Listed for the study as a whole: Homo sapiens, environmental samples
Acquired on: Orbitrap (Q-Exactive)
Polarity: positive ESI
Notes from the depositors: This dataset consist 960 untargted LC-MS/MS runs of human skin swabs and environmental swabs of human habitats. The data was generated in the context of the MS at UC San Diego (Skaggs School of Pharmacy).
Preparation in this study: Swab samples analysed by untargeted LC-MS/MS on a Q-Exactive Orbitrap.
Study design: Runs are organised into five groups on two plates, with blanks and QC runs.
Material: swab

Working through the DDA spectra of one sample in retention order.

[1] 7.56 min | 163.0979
[81.045, 335][C4H5N2+ (loss of C4H6N2)] [82.053, 249] [83.061, 133][C4H7N2+ (loss of C4H4N2)] [95.061, 134][C5H7N2+ (loss of C3H4N2)]
[97.076, 126][C5H9N2+ (loss of C3H2N2)] [98.072, 47][C4H8N3+ (loss of C4H3N)] [105.034, 40] [107.061, 48][C6H7N2+ (loss of C2H4N2)]
[109.076, 41][C6H9N2+ (loss of C2H2N2)] [120.056, 55][C6H6N3+ (loss of C2H5N)] [121.064, 62] [121.076, 92][C7H9N2+ (loss of CH2N2)]
[122.072, 887][C6H8N3+ (loss of C2H3N)] [123.067, 72][C5H7N4+ (loss of C3H4)] [123.079, 283][C6H9N3+•] [123.092, 64][C7H11N2+ (loss of CN2)]
[124.087, 116][C6H10N3+ (loss of C2HN)] [136.087, 373][C7H10N3+ (loss of HCN)] [140.082, 100] [146.071, 61][C8H8N3+ (loss of NH3)]
[148.087, 88] [163.098, 999][precursor]
Annotation: Ion formula C8H11N4+; adduct and structure open.

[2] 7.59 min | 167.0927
[83.061, 23] [97.076, 27] [98.072, 21] [109.076, 63][C6H9N2+ (loss of CH2N2O)]
[110.072, 25] [111.092, 37] [122.071, 34] [124.087, 141][C6H10N3+ (loss of HNCO)]
[125.082, 999][C5H9N4+ (loss of C2H2O)] [125.107, 20] [126.066, 26] [126.086, 59]
[126.102, 32] [150.102, 77] [167.092, 160][precursor]
Annotation: Ion C7H11N4O+, likely [M+H]+ of C7H10N4O; structure open. Likely class: Organonitrogen compounds.
Candidates for C7H10N4O [M+H]+, with the chance of each: CC(=O)Nc1nc(C)nc(C)n1 (in silico): 0.06; CC(=O)Nc1nnc(C)c(C)n1 (in silico): 0.05; N-[6-(methylamino)pyrimidin-4-yl]acetamide, CNc1cc(NC(C)=O)ncn1: 0.04; none of these: 0.85

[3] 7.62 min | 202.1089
[79.030, 52][C4H3N2+] [83.061, 31] [93.045, 66][C5H5N2+] [95.061, 41][C5H7N2+]
[107.061, 30] [119.061, 30] [120.056, 173][C6H6N3+ (loss of C4H6N2)] [121.065, 45]
[122.071, 63][C6H8N3+ (loss of C4H4N2)] [124.087, 35] [134.071, 88][C7H8N3+ (loss of C3H4N2)] [135.067, 83][C6H7N4+ (loss of C4H5N)]
[136.087, 56][C7H10N3+ (loss of C3H2N2)] [160.087, 32] [161.082, 999][C8H9N4+ (loss of C2H3N)] [162.077, 50][C7H8N5+ (loss of C3H4)]
[162.088, 93] [162.103, 36] [163.097, 50][C8H11N4+ (loss of C2HN)] [175.098, 59][C9H11N4+ (loss of HCN)]
[179.093, 114] [202.109, 363][precursor]
Annotation: Ion formula C10H12N5+; adduct and structure open.

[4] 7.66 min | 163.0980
[81.045, 372][C4H5N2+ (loss of C4H6N2)] [82.053, 294] [83.061, 128][C4H7N2+ (loss of C4H4N2)] [95.061, 141][C5H7N2+ (loss of C3H4N2)]
[97.076, 115][C5H9N2+ (loss of C3H2N2)] [98.072, 54][C4H8N3+ (loss of C4H3N)] [107.061, 61][C6H7N2+ (loss of C2H4N2)] [109.076, 49][C6H9N2+ (loss of C2H2N2)]
[110.072, 43][C5H8N3+ (loss of C3H3N)] [120.056, 49][C6H6N3+ (loss of C2H5N)] [121.064, 73] [121.076, 99][C7H9N2+ (loss of CH2N2)]
[122.072, 919][C6H8N3+ (loss of C2H3N)] [123.067, 70][C5H7N4+ (loss of C3H4)] [123.079, 329][C6H9N3+•] [123.092, 63][C7H11N2+ (loss of CN2)]
[124.087, 117][C6H10N3+ (loss of C2HN)] [136.087, 376][C7H10N3+ (loss of HCN)] [140.082, 109] [146.071, 55][C8H8N3+ (loss of NH3)]
[148.087, 77] [163.098, 999][precursor]
Annotation: Ion formula C8H11N4+; adduct and structure open.

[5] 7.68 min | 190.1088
[80.050, 154][C5H6N+] [81.045, 58][C4H5N2+] [95.061, 54][C5H7N2+ (loss of C4H5N3)] [107.061, 215][C6H7N2+ (loss of C3H5N3)]
[108.056, 156][C5H6N3+ (loss of C4H6N2)] [109.076, 125][C6H9N2+ (loss of C3H3N3)] [110.072, 209][C5H8N3+ (loss of C4H4N2)] [111.079, 134]
[122.072, 137][C6H8N3+ (loss of C3H4N2)] [124.087, 175][C6H10N3+ (loss of C3H2N2)] [133.076, 65] [134.071, 54][C7H8N3+ (loss of C2H4N2)]
[148.087, 325][C8H10N3+ (loss of CH2N2)] [149.082, 999][C7H9N4+ (loss of C2H3N)] [150.089, 156][C7H10N4+•] [150.103, 114][C8H12N3+ (loss of CN2)]
[151.098, 124][C7H11N4+ (loss of C2HN)] [163.098, 97][C8H11N4+ (loss of HCN)] [167.006, 58] [173.082, 133][C9H9N4+ (loss of NH3)]
[175.098, 71] [190.109, 418][precursor]
Annotation: Ion formula C9H12N5+; adduct and structure open.

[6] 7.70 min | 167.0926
[83.061, 27] [97.076, 31] [98.072, 27] [109.076, 73][C6H9N2+ (loss of CH2N2O)]
[110.072, 27] [111.092, 44][C6H11N2+ (loss of CN2O)] [122.071, 34] [124.087, 156][C6H10N3+ (loss of HNCO)]
[125.082, 999][C5H9N4+ (loss of C2H2O)] [125.107, 22] [126.066, 29] [126.086, 59]
[126.103, 37] [150.066, 20] [150.102, 81] [167.092, 148][precursor]
Annotation: Ion C7H11N4O+, likely [M+H]+ of C7H10N4O; structure open. Likely class: Organonitrogen compounds.
Candidates for C7H10N4O [M+H]+, with the chance of each: CC(=O)Nc1nc(C)nc(C)n1 (in silico): 0.06; CC(=O)Nc1nnc(C)c(C)n1 (in silico): 0.05; N-[6-(methylamino)pyrimidin-4-yl]acetamide, CNc1cc(NC(C)=O)ncn1: 0.04; none of these: 0.85

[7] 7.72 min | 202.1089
[79.030, 45][C4H3N2+] [93.045, 75][C5H5N2+] [95.061, 63][C5H7N2+] [107.061, 39]
[111.969, 42] [119.060, 45][C7H7N2+ (loss of C3H5N3)] [120.056, 187][C6H6N3+ (loss of C4H6N2)] [121.064, 48]
[122.071, 72][C6H8N3+ (loss of C4H4N2)] [134.071, 117][C7H8N3+ (loss of C3H4N2)] [135.067, 107][C6H7N4+ (loss of C4H5N)] [136.087, 72][C7H10N3+ (loss of C3H2N2)]
[137.082, 51][C6H9N4+ (loss of C4H3N)] [160.087, 42][C9H10N3+ (loss of CH2N2)] [161.082, 999][C8H9N4+ (loss of C2H3N)] [162.078, 75][C7H8N5+ (loss of C3H4)]
[162.088, 100] [162.103, 52][C9H12N3+ (loss of CN2)] [163.097, 86][C8H11N4+ (loss of C2HN)] [175.098, 84][C9H11N4+ (loss of HCN)]
[179.093, 93] [202.109, 432][precursor]
Annotation: Ion formula C10H12N5+; adduct and structure open.

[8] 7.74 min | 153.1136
[83.061, 58][C4H7N2+ (loss of C3H6N2)] [85.077, 157][C4H9N2+ (loss of C3H4N2)] [88.005, 52] [89.002, 106]
[95.061, 172][C5H7N2+ (loss of C2H6N2)] [96.081, 43][C6H10N+ (loss of CH3N3)] [97.076, 88][C5H9N2+ (loss of C2H4N2)] [98.008, 49]
[109.076, 138][C6H9N2+ (loss of CH4N2)] [110.072, 227][C5H8N3+ (loss of C2H5N)] [111.068, 43] [111.080, 141]
[111.092, 433][C6H11N2+ (loss of CH2N2)] [112.087, 999][C5H10N3+ (loss of C2H3N)] [113.090, 48] [113.107, 87][C6H13N2+ (loss of CN2)]
[113.964, 53] [114.103, 61][C5H12N3+ (loss of C2HN)] [126.103, 40][C6H12N3+ (loss of HCN)] [136.087, 264][C7H10N3+ (loss of NH3)]
[137.107, 50] [153.113, 666][precursor]
Annotation: Ion formula C7H13N4+; adduct and structure open.

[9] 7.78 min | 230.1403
[80.948, 13] [82.066, 8] [82.946, 8] [107.061, 49][C6H7N2+]
[120.966, 6] [121.973, 15] [124.087, 30][C6H10N3+] [125.072, 10]
[148.087, 240][C8H10N3+ (loss of C4H6N2)] [149.071, 108] [149.090, 17] [165.965, 13]
[172.087, 27][C10H10N3+ (loss of C2H6N2)] [184.889, 23] [189.113, 152][C10H13N4+ (loss of C2H3N)] [190.097, 91]
[190.117, 13] [212.240, 9] [213.113, 41][C12H13N4+ (loss of NH3)] [230.140, 999][precursor]
Annotation: Ion formula C12H16N5+; adduct and structure open.

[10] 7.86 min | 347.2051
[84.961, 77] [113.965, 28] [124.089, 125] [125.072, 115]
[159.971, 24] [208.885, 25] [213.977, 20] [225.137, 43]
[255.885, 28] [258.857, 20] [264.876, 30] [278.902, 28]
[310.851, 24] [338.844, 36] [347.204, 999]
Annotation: No annotation.

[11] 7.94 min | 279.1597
[84.960, 119] [149.023, 999][C8H5O3+] [150.027, 115] [200.921, 31]
[212.908, 27] [216.954, 33] [228.915, 29] [229.905, 47]
[234.961, 52] [255.881, 44] [256.888, 22] [257.879, 22]
[257.903, 30]
Annotation: Ion C16H23O4+, likely [M+H]+ of C16H22O4; structure open. Likely class: Benzene and substituted derivatives.
Candidates for C16H22O4 [M+H]+, with the chance of each: Dibutyl phthalate, CCCCOC(=O)c1ccccc1C(=O)OCCCC: 0.30; Diisobutyl phthalate, CC(C)COC(=O)c1ccccc1C(=O)OCC(C)C: 0.15; MEHP, CCCCC(CC)COC(=O)c1ccccc1C(=O)O: 0.03; none of these: 0.52

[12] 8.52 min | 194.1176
[82.934, 15] [89.060, 118] [107.049, 44][C7H7O+ (loss of C4H9NO)] [109.960, 20]
[113.965, 11] [126.974, 15] [131.952, 15] [133.086, 26]
[135.044, 472][C8H7O2+ (loss of C3H9N)] [135.082, 14] [136.047, 53] [141.970, 59]
[142.978, 44] [149.963, 22] [170.973, 95] [172.954, 29]
[172.977, 23] [177.093, 12] [188.924, 23] [190.964, 15]
[194.117, 999][precursor]
Annotation: Ion formula C11H16NO2+; adduct and structure open.

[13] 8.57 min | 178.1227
[88.023, 19] [90.949, 10] [91.055, 117][C7H7+ (loss of C4H9NO)] [98.985, 40]
[113.965, 27] [119.049, 468][C8H7O+ (loss of C3H9N)] [120.053, 52] [121.066, 23]
[123.046, 29] [131.976, 29] [132.971, 30] [141.960, 10]
[147.044, 71] [150.981, 13] [155.975, 80] [161.062, 35]
[172.953, 65] [174.985, 67] [178.123, 999][precursor]
Annotation: Ion formula C11H16NO+; adduct and structure open.

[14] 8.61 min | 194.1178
[82.934, 12] [89.060, 79] [107.049, 33][C7H7O+ (loss of C4H9NO)] [109.959, 16]
[113.964, 12] [133.086, 25] [135.044, 500][C8H7O2+ (loss of C3H9N)] [136.048, 46]
[141.971, 31] [142.978, 28] [149.962, 17] [170.973, 63]
[172.953, 22] [172.977, 22] [188.924, 18] [194.118, 999][precursor]
Annotation: Ion formula C11H16NO2+; adduct and structure open.

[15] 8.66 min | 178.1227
[88.023, 18] [91.055, 134][C7H7+ (loss of C4H9NO)] [98.985, 26] [113.964, 11]
[119.049, 457][C8H7O+ (loss of C3H9N)] [120.053, 43] [121.066, 14] [123.045, 19]
[131.975, 15] [132.971, 18] [147.044, 48] [155.975, 54]
[161.060, 24] [172.952, 48] [174.985, 44] [178.123, 999][precursor]
Annotation: Ion formula C11H16NO+; adduct and structure open.

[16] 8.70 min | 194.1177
[82.934, 12] [89.060, 87] [107.049, 33][C7H7O+ (loss of C4H9NO)] [109.960, 18]
[113.964, 20] [118.956, 11] [133.086, 24] [135.044, 482][C8H7O2+ (loss of C3H9N)]
[136.047, 45] [141.970, 39] [142.978, 30] [149.964, 15]
[156.959, 11] [170.973, 73] [172.954, 21] [172.980, 15]
[188.925, 23] [194.118, 999][precursor]
Annotation: Ion formula C11H16NO2+; adduct and structure open.

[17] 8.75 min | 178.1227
[88.023, 25] [91.055, 133][C7H7+ (loss of C4H9NO)] [92.059, 16] [98.985, 35]
[119.049, 490][C8H7O+ (loss of C3H9N)] [120.053, 57] [132.971, 26] [147.044, 55]
[155.974, 55] [161.062, 27] [172.952, 61] [174.985, 50]
[178.123, 999][precursor]
Annotation: Ion formula C11H16NO+; adduct and structure open.

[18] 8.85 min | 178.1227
[88.023, 23] [91.055, 127][C7H7+ (loss of C4H9NO)] [92.059, 18] [98.985, 34]
[105.070, 13] [119.049, 453][C8H7O+ (loss of C3H9N)] [120.054, 47] [121.066, 11]
[123.046, 21] [131.976, 12] [132.960, 10] [132.971, 10]
[147.044, 53] [154.944, 22] [155.974, 68] [161.060, 37]
[172.952, 56] [174.985, 69] [178.123, 999][precursor]
Annotation: Ion formula C11H16NO+; adduct and structure open.

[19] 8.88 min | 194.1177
[82.935, 15] [89.060, 108] [107.050, 30][C7H7O+ (loss of C4H9NO)] [109.960, 20]
[113.965, 23] [133.086, 29] [135.044, 479][C8H7O2+ (loss of C3H9N)] [135.082, 11]
[136.047, 54] [141.970, 41] [142.978, 43] [149.963, 19]
[170.973, 89] [172.954, 25] [172.980, 22] [188.927, 17]
[190.966, 14] [194.118, 999][precursor]
Annotation: Ion formula C11H16NO2+; adduct and structure open.

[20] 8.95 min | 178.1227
[88.023, 21] [91.055, 131][C7H7+ (loss of C4H9NO)] [98.986, 32] [113.965, 9]
[119.049, 428][C8H7O+ (loss of C3H9N)] [120.054, 46] [121.066, 11] [123.045, 19]
[131.975, 10] [132.971, 11] [147.046, 56] [154.943, 11]
[155.974, 56] [161.060, 46] [172.952, 69] [174.985, 75]
[178.123, 999][precursor]
Annotation: Ion formula C11H16NO+; adduct and structure open.

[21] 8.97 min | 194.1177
[89.060, 104] [107.050, 38][C7H7O+ (loss of C4H9NO)] [109.960, 28] [113.965, 16]
[133.087, 27] [135.044, 478][C8H7O2+ (loss of C3H9N)] [136.047, 46] [141.970, 51]
[142.978, 28] [147.958, 11] [149.963, 21] [170.973, 104]
[172.953, 32] [172.980, 22] [188.927, 22] [190.966, 17]
[194.118, 999][precursor]
Annotation: Ion formula C11H16NO2+; adduct and structure open.
